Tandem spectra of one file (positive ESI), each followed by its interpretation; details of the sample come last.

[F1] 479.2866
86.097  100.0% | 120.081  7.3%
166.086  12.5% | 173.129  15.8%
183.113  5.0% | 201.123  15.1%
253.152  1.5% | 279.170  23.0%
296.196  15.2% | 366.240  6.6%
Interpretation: Ion C24H39N4O6+, likely [M+H]+ of C24H38N4O6; structure open. Likely class: Polypeptides. Estimated probability 0.97. It comes off at 2.8 min.
Fragment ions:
296.196 C15H26N3O3+ (C9H13NO3 lost)
279.170 C15H23N2O3+
201.123 C9H17N2O3+
183.113 C9H15N2O2+
173.129 C8H17N2O2+
166.086 C9H12NO2+
120.081 C8H10N+
86.097 C5H12N+

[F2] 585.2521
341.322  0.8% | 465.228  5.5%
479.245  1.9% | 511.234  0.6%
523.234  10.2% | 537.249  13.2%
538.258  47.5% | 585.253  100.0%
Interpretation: Unknown. It comes off at 5.8 min.

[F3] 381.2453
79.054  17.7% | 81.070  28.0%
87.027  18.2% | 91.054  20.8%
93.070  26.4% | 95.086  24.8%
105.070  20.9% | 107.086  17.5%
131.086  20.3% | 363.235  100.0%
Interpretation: Tentative composition C22H37O3S+. Estimated probability 0.83. It comes off at 4.8 min.
Fragment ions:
363.235 C22H35O2S+ (H2O lost)
131.086 C10H11+
107.086 C8H11+
105.070 C8H9+
95.086 C7H11+
93.070 C7H9+
91.054 C7H7+
87.027 C4H7S+
81.070 C6H9+
79.054 C6H7+

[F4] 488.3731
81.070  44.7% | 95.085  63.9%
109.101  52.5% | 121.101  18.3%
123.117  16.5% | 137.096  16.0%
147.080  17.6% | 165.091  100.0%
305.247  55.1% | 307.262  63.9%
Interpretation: The ion is C30H50NO4+. Estimated probability 1.00. It comes off at 6.8 min.
Fragment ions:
307.262 C20H35O2+ (C10H15NO2 lost)
305.247 C20H33O2+ (C10H17NO2 lost)
165.091 C10H13O2+
147.080 C10H11O+
137.096 C9H13O+
123.117 C9H15+
121.101 C9H13+
109.101 C8H13+
95.085 C7H11+
81.070 C6H9+

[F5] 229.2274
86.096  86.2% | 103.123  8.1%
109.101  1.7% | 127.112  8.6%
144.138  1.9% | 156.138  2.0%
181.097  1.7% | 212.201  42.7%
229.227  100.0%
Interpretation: C13H28N2O, [M+H]+, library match (level 2). SMILES C(CCN)CCNC(=O)CCCCCCC Isomers are not excluded. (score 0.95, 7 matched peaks). It comes off at 2.7 min.
Fragment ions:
229.227 C13H29N2O+ precursor
212.201 C13H26NO+ (NH3 lost)
156.138 C9H18NO+ from *CNC(=O)CCCCCCC
144.138 C8H18NO+ from *NC(=O)CCCCCCC
127.112 C8H15O+ from *C(=O)CCCCCCC
109.101 C8H13+ (C5H16N2O lost)
103.123 C5H15N2+ from *NCCCCCN
86.096 C5H12N+ from *CCCCCN

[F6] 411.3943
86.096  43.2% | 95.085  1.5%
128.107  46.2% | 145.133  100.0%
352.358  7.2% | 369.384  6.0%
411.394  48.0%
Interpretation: Ion C25H51N2O2+, likely [M+H]+ of C25H50N2O2; structure open. Estimated probability 0.99. It comes off at 6.6 min.
Structure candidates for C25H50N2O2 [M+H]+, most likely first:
CCCCCCCCCCCCCCCCCC(=O)NCCCCCNC(C)=O (in silico) (0.21)
something else (0.79)
Fragment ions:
411.394 C25H51N2O2+ precursor
369.384 C23H49N2O+ (C2H2O lost)
352.358 C23H46NO+ (C2H5NO lost)
145.133 C7H17N2O+
128.107 C7H14NO+
86.096 C5H12N+

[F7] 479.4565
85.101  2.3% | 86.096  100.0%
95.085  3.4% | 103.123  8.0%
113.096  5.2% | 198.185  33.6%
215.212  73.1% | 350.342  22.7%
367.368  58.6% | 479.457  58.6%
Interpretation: Ion C30H59N2O2+, likely [M+H]+ of C30H58N2O2; structure open. Estimated probability 0.99. It comes off at 7.1 min.
Fragment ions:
479.457 C30H59N2O2+ precursor
367.368 C23H47N2O+ (C7H12O lost)
350.342 C23H44NO+ (C7H15NO lost)
215.212 C12H27N2O+
198.185 C12H24NO+
113.096 C7H13O+
103.123 C5H15N2+
86.096 C5H12N+

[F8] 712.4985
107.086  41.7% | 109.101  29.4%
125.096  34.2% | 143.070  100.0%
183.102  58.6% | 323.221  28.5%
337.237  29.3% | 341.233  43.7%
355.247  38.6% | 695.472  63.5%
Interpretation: Ion C39H70NO10+, likely [M+NH4]+ of C39H66O10; structure open. Estimated probability 0.95. It comes off at 7.3 min.
Fragment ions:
695.472 C39H67O10+ (NH3 lost)
355.247 C20H35O5+
341.233 C19H33O5+
337.237 C20H33O4+
323.221 C19H31O4+
183.102 C10H15O3+
143.070 C7H11O3+
125.096 C8H13O+
109.101 C8H13+
107.086 C8H11+

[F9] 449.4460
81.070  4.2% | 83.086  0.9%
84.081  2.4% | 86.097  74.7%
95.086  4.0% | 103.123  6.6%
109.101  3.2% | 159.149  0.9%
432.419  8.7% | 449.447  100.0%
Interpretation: Tentative composition C29H57N2O+. Estimated probability 0.85. It comes off at 6.5 min.
Fragment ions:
449.447 C29H57N2O+ precursor
432.419 C29H54NO+ (NH3 lost)
109.101 C8H13+
103.123 C5H15N2+
95.086 C7H11+
86.097 C5H12N+
81.070 C6H9+

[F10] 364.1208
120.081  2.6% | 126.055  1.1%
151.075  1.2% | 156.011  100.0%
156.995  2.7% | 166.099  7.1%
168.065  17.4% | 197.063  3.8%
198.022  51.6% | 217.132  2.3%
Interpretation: Level 4: C18H21NO5S | [M+H]+. It comes off at 3.1 min.
Fragment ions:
198.022 C8H8NO3S+ (C10H14O2 lost)
168.065 C8H10NO3+ (C10H12O2S lost)
156.011 C6H6NO2S+

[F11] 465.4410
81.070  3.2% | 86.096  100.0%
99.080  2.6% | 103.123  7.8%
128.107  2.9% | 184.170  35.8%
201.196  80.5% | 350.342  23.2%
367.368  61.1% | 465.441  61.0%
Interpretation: The ion is C29H57N2O2+. Estimated probability 0.98. It comes off at 6.9 min.
Fragment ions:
465.441 C29H57N2O2+ precursor
367.368 C23H47N2O+ (C6H10O lost)
350.342 C23H44NO+ (C6H13NO lost)
201.196 C11H25N2O+
184.170 C11H22NO+
103.123 C5H15N2+
86.096 C5H12N+

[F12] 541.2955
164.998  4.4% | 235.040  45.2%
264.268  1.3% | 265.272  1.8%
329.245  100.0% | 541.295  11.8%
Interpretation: No confident match or formula. It comes off at 6.5 min.

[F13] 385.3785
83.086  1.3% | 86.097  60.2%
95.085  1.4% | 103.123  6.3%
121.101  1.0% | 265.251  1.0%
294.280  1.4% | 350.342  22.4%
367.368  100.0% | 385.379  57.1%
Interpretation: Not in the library, but it fragments like 3-hydroxylauroyl cadaverine (CCCCCCCCCC(O)CC(=O)NCCCCCN) offset by +84.0939 = +C6H12. Ion C23H49N2O2+, neutral C23H48N2O2. Probably C6H12 more (longer chain); the site is not known. The formula is firmer than the structure. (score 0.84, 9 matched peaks). It comes off at 4.3 min.
Fragment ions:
385.379 C23H49N2O2+ precursor
367.368 C23H47N2O+ (H2O lost)
350.342 C23H44NO+ (H2O + NH3 lost)
121.101 C9H13+
103.123 C5H15N2+
95.085 C7H11+
86.097 C5H12N+
83.086 C6H11+

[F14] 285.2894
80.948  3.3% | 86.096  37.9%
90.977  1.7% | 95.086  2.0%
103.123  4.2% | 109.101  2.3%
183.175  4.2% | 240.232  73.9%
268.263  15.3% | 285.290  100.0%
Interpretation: Level 3: related to the [M+H]+ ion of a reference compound, CCCCCCCCCC(=O)NCCCCCN, with +C2H4 (+28.0313 Da). So [M+H]+ of C17H36N2O. Most simply C2H4 more (chain two carbons longer, or two methyls), position undetermined. Treat the relationship as a lead only. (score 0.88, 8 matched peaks). It comes off at 4.0 min.
Fragment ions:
285.290 C17H37N2O+ precursor
268.263 C17H34NO+ (NH3 lost)
240.232 C15H30NO+ (C2H7N lost)
183.175 C12H23O+ (C5H14N2 lost)
109.101 C8H13+ (C9H24N2O lost)
103.123 C5H15N2+ (C12H22O lost)
95.086 C7H11+ (C10H26N2O lost)
86.096 C5H12N+ (C12H25NO lost)

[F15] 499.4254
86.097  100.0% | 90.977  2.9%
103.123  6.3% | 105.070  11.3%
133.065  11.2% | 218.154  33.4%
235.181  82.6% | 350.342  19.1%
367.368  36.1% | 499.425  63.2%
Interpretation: Ion C32H55N2O2+, likely [M+H]+ of C32H54N2O2; structure open. Estimated probability 0.98. It comes off at 6.8 min.
Structure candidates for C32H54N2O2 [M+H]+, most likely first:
CCCCCCCCC=CCCCCCCCC(=O)NCCCCCNC(=O)CCc1ccccc1 (in silico) (0.19)
something else (0.81)
Fragment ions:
499.425 C32H55N2O2+ precursor
367.368 C23H47N2O+ (C9H8O lost)
350.342 C23H44NO+ (C9H11NO lost)
235.181 C14H23N2O+
218.154 C14H20NO+
133.065 C9H9O+
105.070 C8H9+
103.123 C5H15N2+
86.097 C5H12N+

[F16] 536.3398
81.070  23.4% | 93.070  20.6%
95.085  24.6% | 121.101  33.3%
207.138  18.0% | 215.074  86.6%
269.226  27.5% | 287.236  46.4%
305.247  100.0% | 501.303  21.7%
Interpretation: Tentative composition C30H50NO5S+. Estimated probability 0.70. It comes off at 6.6 min.
Fragment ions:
501.303 C30H45O4S+ (H2O + NH3 lost)
305.247 C20H33O2+
287.236 C20H31O+
269.226 C20H29+
215.074 C10H15O3S+
207.138 C13H19O2+
121.101 C9H13+
95.085 C7H11+
93.070 C7H9+
81.070 C6H9+

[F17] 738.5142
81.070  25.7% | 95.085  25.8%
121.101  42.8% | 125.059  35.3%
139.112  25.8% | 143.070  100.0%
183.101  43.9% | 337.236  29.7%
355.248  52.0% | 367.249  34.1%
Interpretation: The ion is C41H72NO10+. Estimated probability 0.93. It comes off at 7.5 min.
Fragment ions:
367.249 C21H35O5+
355.248 C20H35O5+
337.236 C20H33O4+
183.101 C10H15O3+
143.070 C7H11O3+
139.112 C9H15O+
125.059 C7H9O2+
121.101 C9H13+
95.085 C7H11+
81.070 C6H9+

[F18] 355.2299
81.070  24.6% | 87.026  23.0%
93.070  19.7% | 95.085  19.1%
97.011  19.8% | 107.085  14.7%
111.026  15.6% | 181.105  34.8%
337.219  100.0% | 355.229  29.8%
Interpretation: The ion is C20H35O3S+. Estimated probability 0.90. It comes off at 4.8 min.
Fragment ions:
355.229 C20H35O3S+ precursor
337.219 C20H33O2S+ (H2O lost)
181.105 C11H17S+ (C9H18O3 lost)
111.026 C6H7S+
107.085 C8H11+
97.011 C5H5S+
95.085 C7H11+
93.070 C7H9+
87.026 C4H7S+
81.070 C6H9+

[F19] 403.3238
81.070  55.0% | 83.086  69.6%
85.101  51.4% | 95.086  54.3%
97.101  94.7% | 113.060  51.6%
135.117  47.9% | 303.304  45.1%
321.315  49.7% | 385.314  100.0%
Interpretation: Formula only (level 4): C23H46O3S, [M+H]+. It comes off at 6.1 min.
Fragment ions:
385.314 C23H45O2S+ (H2O lost)
321.315 C22H41O+ (CH6O2S lost)
303.304 C22H39+ (CH8O3S lost)
135.117 C10H15+
113.060 C6H9O2+
97.101 C7H13+
95.086 C7H11+
85.101 C6H13+
83.086 C6H11+
81.070 C6H9+

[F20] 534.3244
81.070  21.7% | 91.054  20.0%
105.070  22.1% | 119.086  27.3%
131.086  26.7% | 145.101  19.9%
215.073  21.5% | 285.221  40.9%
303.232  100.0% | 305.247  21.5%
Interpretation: Formula only (level 4): ion C30H48NO5S+; adduct uncertain. It comes off at 6.3 min.
Fragment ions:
305.247 C20H33O2+
303.232 C20H31O2+
285.221 C20H29O+
215.073 C10H15O3S+
145.101 C11H13+
131.086 C10H11+
119.086 C9H11+
105.070 C8H9+
91.054 C7H7+
81.070 C6H9+

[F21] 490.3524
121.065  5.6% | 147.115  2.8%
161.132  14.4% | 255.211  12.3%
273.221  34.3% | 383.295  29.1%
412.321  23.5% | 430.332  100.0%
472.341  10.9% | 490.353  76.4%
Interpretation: The ion is C29H48NO5+. Likely class: Steroids and steroid derivatives. Estimated probability 0.99. It comes off at 3.4 min.
Fragment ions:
490.353 C29H48NO5+ precursor
472.341 C29H46NO4+ (H2O lost)
430.332 C27H44NO3+ (C2H4O2 lost)
412.321 C27H42NO2+ (C2H6O3 lost)
383.295 C26H39O2+ (C3H9NO3 lost)
273.221 C19H29O+
255.211 C19H27+
161.132 C12H17+
121.065 C8H9O+

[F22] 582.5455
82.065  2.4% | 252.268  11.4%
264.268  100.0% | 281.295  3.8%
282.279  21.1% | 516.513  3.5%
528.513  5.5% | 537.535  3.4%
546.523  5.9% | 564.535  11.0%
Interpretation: [M+H]+ of Cer 36:1;O3, C36H71NO4. Estimated probability 0.94. It comes off at 7.7 min.
Fragment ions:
564.535 C36H70NO3+ (H2O lost)
546.523 C36H68NO2+ (2 H2O lost)
528.513 C36H66NO+ (3 H2O lost)
282.279 C18H36NO+
264.268 C18H34N+
252.268 C17H34N+

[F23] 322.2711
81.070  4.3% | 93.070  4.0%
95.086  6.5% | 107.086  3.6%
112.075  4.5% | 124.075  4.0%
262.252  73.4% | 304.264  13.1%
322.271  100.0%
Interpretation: The ion is C18H37NNaO2+. Another ion of the same compound would help confirm this. Estimated probability 0.97. It comes off at 5.2 min.
Fragment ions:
322.271 C18H37NNaO2+ precursor
262.252 C18H32N+ (H5NaO2 lost)
112.075 C6H10NO+
107.086 C8H11+
95.086 C7H11+
93.070 C7H9+
81.070 C6H9+

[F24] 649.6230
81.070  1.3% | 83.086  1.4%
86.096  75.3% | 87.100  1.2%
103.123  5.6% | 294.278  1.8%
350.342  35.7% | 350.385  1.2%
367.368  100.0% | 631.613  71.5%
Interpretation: Tentative composition C41H81N2O3+. Estimated probability 0.76. It comes off at 8.1 min.
Fragment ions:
631.613 C41H79N2O2+ (H2O lost)
367.368 C23H47N2O+
350.342 C23H44NO+
103.123 C5H15N2+
86.096 C5H12N+

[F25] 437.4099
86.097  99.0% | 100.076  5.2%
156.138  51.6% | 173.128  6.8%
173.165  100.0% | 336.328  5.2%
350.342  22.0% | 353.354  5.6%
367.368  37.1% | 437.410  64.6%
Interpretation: Formula only (level 4): C27H52N2O2, [M+H]+. It comes off at 6.5 min.
Fragment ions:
437.410 C27H53N2O2+ precursor
367.368 C23H47N2O+ (C4H6O lost)
353.354 C22H45N2O+ (C5H8O lost)
350.342 C23H44NO+ (C4H9NO lost)
173.165 C9H21N2O+
173.128 C8H17N2O2+
156.138 C9H18NO+
100.076 C5H10NO+
86.097 C5H12N+

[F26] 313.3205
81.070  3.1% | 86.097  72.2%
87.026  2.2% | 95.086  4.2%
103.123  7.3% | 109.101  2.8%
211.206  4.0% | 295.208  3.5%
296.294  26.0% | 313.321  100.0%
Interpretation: [M+H]+ of C19H40N2O; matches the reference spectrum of CCCCCCCCCCCCCC(=O)NCCCCCN. Chain isomers are possible. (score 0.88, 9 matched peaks). It comes off at 4.5 min.
Fragment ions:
313.321 C19H41N2O+ precursor
296.294 C19H38NO+ (NH3 lost)
211.206 C14H27O+ (C5H14N2 lost)
109.101 C8H13+
103.123 C5H15N2+
95.086 C7H11+
86.097 C5H12N+
81.070 C6H9+

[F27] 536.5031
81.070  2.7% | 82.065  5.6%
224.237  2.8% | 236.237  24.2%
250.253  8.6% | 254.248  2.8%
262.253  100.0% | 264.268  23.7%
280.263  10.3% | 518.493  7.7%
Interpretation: Ion C34H66NO3+, likely [M+H]+ of C34H65NO3; structure open. Likely class: Sphingolipids. Estimated probability 0.94. It comes off at 8.0 min.
Fragment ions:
518.493 C34H64NO2+ (H2O lost)
280.263 C18H34NO+
264.268 C18H34N+
262.253 C18H32N+
250.253 C17H32N+
236.237 C16H30N+
82.065 C5H8N+

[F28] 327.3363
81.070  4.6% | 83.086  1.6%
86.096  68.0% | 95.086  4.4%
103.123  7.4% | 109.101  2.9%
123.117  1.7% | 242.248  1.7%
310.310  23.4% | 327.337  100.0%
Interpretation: palmitoylputrescine, CCCCCCCCCCCCCCCC(=O)NCCCCN or a close isomer (C20H42N2O, [M+H]+). Likely class: Fatty Acyls. Estimated probability 1.00. It comes off at 4.7 min.
Fragment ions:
327.337 C20H43N2O+ precursor
310.310 C20H40NO+ (NH3 lost)
109.101 C8H13+
103.123 C5H15N2+
95.086 C7H11+
86.096 C5H12N+
81.070 C6H9+

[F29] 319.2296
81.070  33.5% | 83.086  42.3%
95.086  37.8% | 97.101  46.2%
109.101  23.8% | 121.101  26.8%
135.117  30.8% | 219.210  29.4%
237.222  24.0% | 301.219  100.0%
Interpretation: Formula only (level 4): C17H34O3S, [M+H]+. It comes off at 4.5 min.
Fragment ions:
301.219 C17H33O2S+ (H2O lost)
237.222 C16H29O+ (CH6O2S lost)
219.210 C16H27+ (CH8O3S lost)
135.117 C10H15+ (C7H20O3S lost)
121.101 C9H13+ (C8H22O3S lost)
109.101 C8H13+
97.101 C7H13+
95.086 C7H11+
83.086 C6H11+
81.070 C6H9+

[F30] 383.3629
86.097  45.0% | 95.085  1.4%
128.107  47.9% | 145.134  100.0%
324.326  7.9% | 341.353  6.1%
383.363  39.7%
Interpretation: Ion C23H47N2O2+, likely [M+H]+ of C23H46N2O2; structure open. Estimated probability 0.99. It comes off at 6.0 min.
Structure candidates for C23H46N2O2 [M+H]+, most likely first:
CCCCCCCCCCCCCCCC(=O)NCCCCCNC(C)=O (in silico) (0.19)
something else (0.81)
Fragment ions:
383.363 C23H47N2O2+ precursor
341.353 C21H45N2O+ (C2H2O lost)
324.326 C21H42NO+ (C2H5NO lost)
145.134 C7H17N2O+
128.107 C7H14NO+
86.097 C5H12N+

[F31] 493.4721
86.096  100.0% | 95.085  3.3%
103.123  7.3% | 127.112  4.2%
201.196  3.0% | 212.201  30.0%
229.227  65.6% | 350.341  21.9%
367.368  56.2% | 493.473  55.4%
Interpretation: The ion is best explained as C31H61N2O2+. It comes off at 7.2 min.
Fragment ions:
493.473 C31H61N2O2+ precursor
367.368 C23H47N2O+ (C8H14O lost)
350.341 C23H44NO+ (C8H17NO lost)
229.227 C13H29N2O+
212.201 C13H26NO+
127.112 C8H15O+
103.123 C5H15N2+
86.096 C5H12N+

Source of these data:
Organism or sample type: Homo sapiens
Mass spectrometer: Q Exactive
Study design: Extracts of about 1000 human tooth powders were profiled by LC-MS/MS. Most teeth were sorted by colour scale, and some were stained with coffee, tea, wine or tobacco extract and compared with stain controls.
Extract: methanol-water (1:1)
Material: tooth powder
Method: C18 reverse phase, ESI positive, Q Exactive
Clinical group: no disease reported
Data set: phase2 1000 teeth
Tags: Teeth, Stains
